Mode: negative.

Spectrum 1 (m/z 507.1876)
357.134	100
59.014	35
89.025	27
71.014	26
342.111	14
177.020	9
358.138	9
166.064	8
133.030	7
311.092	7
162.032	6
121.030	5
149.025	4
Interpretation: Likely formula C25H32O11 ([M-H]-, ion C25H31O11-). Confidence 0.99. CE 27.5.
Peak formulas, by exact mass: 59.014 = C2H3O2-; 71.014 = C3H3O2-; 89.025 = C3H5O3-; 121.030 = C7H5O2-; 133.030 = C8H5O2-; 149.025 = C8H5O3-; 177.020 = C9H5O4-; 311.092 = C18H15O5-; 342.111 = C19H18O6-•; 357.134 = C20H21O6-
Possible structures for C25H32O11 [M-H]- (probability): COc1cc(C(=O)C(COC2OCC(O)C(O)C2O)Oc2ccc(CCCO)cc2OC)ccc1O (in silico), p=0.19; something else, p=0.81

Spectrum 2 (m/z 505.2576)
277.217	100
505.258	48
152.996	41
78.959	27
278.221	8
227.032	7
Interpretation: Fragments are those of a lysophosphatidylglycerol. Mass fits LPG 18:3, C24H43O9P, as [M-H]-. CE 27.5.
Peak formulas, by exact mass: 78.959 = O3P-; 152.996 = C3H6O5P-; 227.032 = C6H12O7P-; 277.217 = C18H29O2-; 505.258 = precursor

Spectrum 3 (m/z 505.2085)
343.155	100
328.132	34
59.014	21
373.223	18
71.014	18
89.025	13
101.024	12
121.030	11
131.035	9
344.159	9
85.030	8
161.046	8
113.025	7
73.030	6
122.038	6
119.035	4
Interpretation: Likely formula C26H34O10 ([M-H]-, ion C26H33O10-). Likely class: Lignan glycosides. Confidence 0.91. CE 27.5.
Peak formulas, by exact mass: 59.014 = C2H3O2-; 71.014 = C3H3O2-; 73.030 = C3H5O2-; 85.030 = C4H5O2-; 89.025 = C3H5O3-; 101.024 = C4H5O3-; 113.025 = C5H5O3-; 119.035 = C4H7O4-; 121.030 = C7H5O2-; 131.035 = C5H7O4-; 161.046 = C6H9O5-; 328.132 = C19H20O5-•; 343.155 = C20H23O5-
Possible structures for C26H34O10 [M-H]- (probability): COc1cc(CC2COCC2Cc2ccc(OC3OC(CO)C(O)C(O)C3O)c(OC)c2)ccc1O (in silico), p=0.13; something else, p=0.87

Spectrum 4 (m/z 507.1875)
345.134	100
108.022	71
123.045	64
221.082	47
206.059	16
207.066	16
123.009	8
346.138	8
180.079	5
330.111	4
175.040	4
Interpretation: Likely formula C25H32O11 ([M-H]-, ion C25H31O11-). Confidence 0.99. CE 27.5.
Peak formulas, by exact mass: 108.022 = C6H4O2-•; 123.045 = C7H7O2-; 175.040 = C10H7O3-; 206.059 = C11H10O4-•; 207.066 = C11H11O4-; 221.082 = C12H13O4-; 345.134 = C19H21O6-

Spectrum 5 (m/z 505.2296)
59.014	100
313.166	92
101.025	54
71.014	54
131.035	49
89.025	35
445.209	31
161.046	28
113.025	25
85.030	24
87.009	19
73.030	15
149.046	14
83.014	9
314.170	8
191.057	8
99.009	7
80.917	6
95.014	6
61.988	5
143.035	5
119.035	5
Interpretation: Composition C23H37O12-; not identified further. Confidence 1.00. CE 27.5.
Peak formulas, by exact mass: 59.014 = C2H3O2-; 71.014 = C3H3O2-; 73.030 = C3H5O2-; 83.014 = C4H3O2-; 85.030 = C4H5O2-; 87.009 = C3H3O3-; 89.025 = C3H5O3-; 95.014 = C5H3O2-; 99.009 = C4H3O3-; 101.025 = C4H5O3-; 113.025 = C5H5O3-; 119.035 = C4H7O4-; 131.035 = C5H7O4-; 143.035 = C6H7O4-; 149.046 = C5H9O5-; 161.046 = C6H9O5-; 191.057 = C7H11O6-; 313.166 = C16H25O6-; 445.209 = C21H33O10- (loss of C2H4O2)
Possible structures for C21H34O10 [M+CH3COO]- (probability): CC1(C)C2C=C(COC3OC(COC4OCC(O)(CO)C4O)C(O)C(O)C3O)CC1C2, p=0.10; something else, p=0.90

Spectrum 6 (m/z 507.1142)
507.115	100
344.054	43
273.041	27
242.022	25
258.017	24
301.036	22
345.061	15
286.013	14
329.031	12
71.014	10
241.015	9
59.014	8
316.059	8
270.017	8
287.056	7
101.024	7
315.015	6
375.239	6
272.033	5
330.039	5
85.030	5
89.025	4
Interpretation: Likely formula C23H24O13 ([M-H]-, ion C23H23O13-). Confidence 0.94. CE 27.5.
Peak formulas, by exact mass: 59.014 = C2H3O2-; 71.014 = C3H3O2-; 85.030 = C4H5O2-; 89.025 = C3H5O3-; 101.024 = C4H5O3-; 272.033 = C14H8O6-•; 273.041 = C14H9O6-; 287.056 = C15H11O6-; 301.036 = C15H9O7-; 316.059 = C16H12O7-•; 329.031 = C16H9O8-; 330.039 = C16H10O8-•; 344.054 = C17H12O8-•; 507.115 = precursor
Possible structures for C23H24O13 [M-H]- (probability): Syringetin-3-O-glucoside, COc1cc(-c2oc3cc(O)cc(O)c3c(=O)c2OC2OC(CO)C(O)C(O)C2O)cc(OC)c1O, p=0.19; something else, p=0.81

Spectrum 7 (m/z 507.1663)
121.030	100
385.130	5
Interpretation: Level 4: C28H28O9 | [M-H]-. CE 27.5.
Peak formulas, by exact mass: 121.030 = C7H5O2-; 385.130 = C21H21O7-

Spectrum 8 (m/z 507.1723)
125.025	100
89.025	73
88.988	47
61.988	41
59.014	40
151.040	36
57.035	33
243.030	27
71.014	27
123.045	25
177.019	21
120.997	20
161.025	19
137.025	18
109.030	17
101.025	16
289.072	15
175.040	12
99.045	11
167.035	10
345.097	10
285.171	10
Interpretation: Composition C21H31O14-; not identified further. Confidence 0.95. CE 27.5.
Peak formulas, by exact mass: 57.035 = C3H5O-; 59.014 = C2H3O2-; 71.014 = C3H3O2-; 88.988 = C2HO4-; 89.025 = C3H5O3-; 99.045 = C5H7O2-; 101.025 = C4H5O3-; 109.030 = C6H5O2-; 123.045 = C7H7O2-; 125.025 = C6H5O3-; 137.025 = C7H5O3-; 151.040 = C8H7O3-; 161.025 = C9H5O3-; 167.035 = C8H7O4-; 175.040 = C10H7O3-; 177.019 = C9H5O4-; 243.030 = C13H7O5-; 285.171 = C15H25O5-

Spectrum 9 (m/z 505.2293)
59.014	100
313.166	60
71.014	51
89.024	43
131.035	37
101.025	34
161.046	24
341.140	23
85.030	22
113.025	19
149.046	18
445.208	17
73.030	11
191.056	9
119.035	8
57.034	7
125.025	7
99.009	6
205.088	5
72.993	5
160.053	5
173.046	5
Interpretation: Composition C23H37O12-; not identified further. Confidence 1.00. CE 27.5.
Peak formulas, by exact mass: 57.034 = C3H5O-; 59.014 = C2H3O2-; 71.014 = C3H3O2-; 72.993 = C2HO3-; 73.030 = C3H5O2-; 85.030 = C4H5O2-; 89.024 = C3H5O3-; 99.009 = C4H3O3-; 101.025 = C4H5O3-; 113.025 = C5H5O3-; 119.035 = C4H7O4-; 125.025 = C6H5O3-; 131.035 = C5H7O4-; 149.046 = C5H9O5-; 161.046 = C6H9O5-; 173.046 = C7H9O5-; 191.056 = C7H11O6-; 205.088 = C12H13O3-; 313.166 = C16H25O6-; 341.140 = C20H21O5-; 445.208 = C21H33O10- (loss of C2H4O2)

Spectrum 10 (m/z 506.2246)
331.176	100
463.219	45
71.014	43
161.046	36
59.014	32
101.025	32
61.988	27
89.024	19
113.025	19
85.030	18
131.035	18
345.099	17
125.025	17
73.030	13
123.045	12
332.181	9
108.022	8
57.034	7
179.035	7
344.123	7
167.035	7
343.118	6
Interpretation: Ion formula probably C22H36NO12-. Confidence 0.53. CE 27.5.
Peak formulas, by exact mass: 57.034 = C3H5O-; 59.014 = C2H3O2-; 71.014 = C3H3O2-; 73.030 = C3H5O2-; 85.030 = C4H5O2-; 89.024 = C3H5O3-; 101.025 = C4H5O3-; 113.025 = C5H5O3-; 123.045 = C7H7O2-; 125.025 = C6H5O3-; 131.035 = C5H7O4-; 161.046 = C6H9O5-; 167.035 = C8H7O4-; 179.035 = C9H7O4-; 331.176 = C16H27O7-; 343.118 = C19H19O6-; 463.219 = C21H35O11- (loss of HNCO)

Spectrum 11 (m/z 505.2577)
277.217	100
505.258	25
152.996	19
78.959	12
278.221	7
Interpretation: Level 3: LPG 18:3 | C24H43O9P | [M-H]-. Double-bond position and branching are not determined. CE 27.5.
Peak formulas, by exact mass: 78.959 = O3P-; 152.996 = C3H6O5P-; 277.217 = C18H29O2-; 505.258 = precursor

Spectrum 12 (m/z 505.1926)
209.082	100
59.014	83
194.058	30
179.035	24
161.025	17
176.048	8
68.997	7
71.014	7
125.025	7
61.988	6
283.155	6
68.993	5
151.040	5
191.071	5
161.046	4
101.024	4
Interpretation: Composition C22H33O13-; not identified further. Confidence 0.93. CE 27.5.
Peak formulas, by exact mass: 59.014 = C2H3O2-; 71.014 = C3H3O2-; 101.024 = C4H5O3-; 125.025 = C6H5O3-; 151.040 = C8H7O3-; 161.025 = C9H5O3-; 161.046 = C6H9O5-; 179.035 = C9H7O4-; 191.071 = C11H11O3-; 194.058 = C10H10O4-•; 209.082 = C11H13O4-; 283.155 = C15H23O5-

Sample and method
Organism listed for the study: Schisandra chinensis
Mass spectrometer: Q Exactive
Title: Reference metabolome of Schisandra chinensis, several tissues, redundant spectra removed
